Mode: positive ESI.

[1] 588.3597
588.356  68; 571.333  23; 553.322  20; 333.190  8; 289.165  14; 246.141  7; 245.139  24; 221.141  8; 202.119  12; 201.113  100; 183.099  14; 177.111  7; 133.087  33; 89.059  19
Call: Ion formula C26H54NO13+; adduct and structure open. Retention 3.6 min.
Peak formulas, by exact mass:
  588.356: precursor
  571.333: C26H51O13+ (loss of NH3)
  553.322: C26H49O12+ (loss of H2O + NH3)
  289.165: C14H25O6+
  245.139: C12H21O5+
  201.113: C13H15NO+•
  89.059: C4H9O2+

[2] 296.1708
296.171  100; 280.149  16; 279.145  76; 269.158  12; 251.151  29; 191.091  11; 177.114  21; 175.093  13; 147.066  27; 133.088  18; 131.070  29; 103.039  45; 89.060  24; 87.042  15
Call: Ion formula C12H26NO7+; adduct and structure open. Retention 2.4 min.
Peak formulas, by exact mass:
  296.171: precursor
  279.145: C12H23O7+ (loss of NH3)
  269.158: C11H25O7+ (loss of HCN)
  191.091: C8H15O5+
  131.070: C6H11O3+
  103.039: C4H7O3+
  89.060: C4H9O2+

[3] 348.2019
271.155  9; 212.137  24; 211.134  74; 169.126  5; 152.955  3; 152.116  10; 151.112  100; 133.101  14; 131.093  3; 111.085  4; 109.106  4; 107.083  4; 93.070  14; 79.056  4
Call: C16H30NO7+; most likely C16H26O7 as [M+NH4]+. No structure assigned. Retention 4.2 min.
Peak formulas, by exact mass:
  271.155: C14H23O5+ (loss of C2H7NO2)
  211.134: C12H19O3+
  151.112: C10H15O+
  93.070: C7H9+

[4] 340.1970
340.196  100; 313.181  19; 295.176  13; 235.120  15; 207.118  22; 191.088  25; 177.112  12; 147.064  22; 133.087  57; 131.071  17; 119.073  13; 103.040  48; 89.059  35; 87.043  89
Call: Ion formula C14H30NO8+; adduct and structure open. Retention 2.6 min.
Peak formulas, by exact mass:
  340.196: precursor
  295.176: C13H27O7+ (loss of CH3NO)
  235.120: C13H17NO3+•
  147.064: C6H11O4+
  89.059: C4H9O2+
  87.043: C4H7O2+

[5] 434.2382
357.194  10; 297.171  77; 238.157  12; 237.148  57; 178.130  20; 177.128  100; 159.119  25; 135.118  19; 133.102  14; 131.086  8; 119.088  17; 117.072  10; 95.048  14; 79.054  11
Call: Ion formula C20H36NO9+; adduct and structure open. Likely class: Carboxylic acids and derivatives. Retention 4.6 min.
Peak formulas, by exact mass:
  297.171: C19H23NO2+•
  238.157: C14H22O3+•
  237.148: C14H21O3+
  177.128: C12H17O+
  131.086: C10H11+
  95.048: C6H7O+
  79.054: C6H7+

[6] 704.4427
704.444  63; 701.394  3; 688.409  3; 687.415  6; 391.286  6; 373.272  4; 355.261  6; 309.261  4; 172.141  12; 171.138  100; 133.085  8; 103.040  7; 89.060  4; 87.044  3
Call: C32H66NO15+; most likely C32H62O15 as [M+NH4]+. No structure assigned. Likely class: Carboxylic acids and derivatives. Retention 5.0 min.
Possible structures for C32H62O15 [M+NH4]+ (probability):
  CCCCCCCC(=O)OCCOCCOCCOCCOCCOCCOCCOCCOCCOCCOCCOCC(=O)O, p=0.50
  CCCCC(CC)C(=O)OCCOCCOCCOCCOCCOCCOCCOCCOCCOCCOCCOCC(=O)O, p=0.19
  other, p=0.31
Peak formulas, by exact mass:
  704.444: precursor
  687.415: C32H63O15+ (loss of NH3)
  355.261: C24H35O2+
  171.138: C10H19O2+
  103.040: C4H7O3+

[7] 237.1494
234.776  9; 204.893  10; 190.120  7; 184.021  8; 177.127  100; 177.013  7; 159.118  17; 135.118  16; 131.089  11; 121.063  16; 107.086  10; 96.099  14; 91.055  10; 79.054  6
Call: Ion formula C14H21O3+; adduct and structure open. Retention 4.6 min.
Peak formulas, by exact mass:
  177.127: C12H17O+ (loss of C2H4O2)
  159.118: C12H15+ (loss of C2H6O3)
  107.086: C8H11+
  91.055: C7H7+
  79.054: C6H7+

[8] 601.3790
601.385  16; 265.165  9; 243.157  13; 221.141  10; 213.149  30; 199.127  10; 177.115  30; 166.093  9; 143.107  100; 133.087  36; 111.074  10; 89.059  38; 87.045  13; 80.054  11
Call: Ion formula C28H57O13+; adduct and structure open. Retention 4.4 min.
Peak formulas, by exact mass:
  601.385: precursor
  265.165: C12H25O6+
  243.157: C13H23O4+
  213.149: C12H21O3+
  143.107: C8H15O2+
  89.059: C4H9O2+

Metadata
Organism or sample type: Homo sapiens
MS platform: maXis
Study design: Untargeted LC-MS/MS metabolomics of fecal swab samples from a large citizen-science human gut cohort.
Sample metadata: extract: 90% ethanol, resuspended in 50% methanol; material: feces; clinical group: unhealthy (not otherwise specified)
Data set: AmericanGut3K dataset
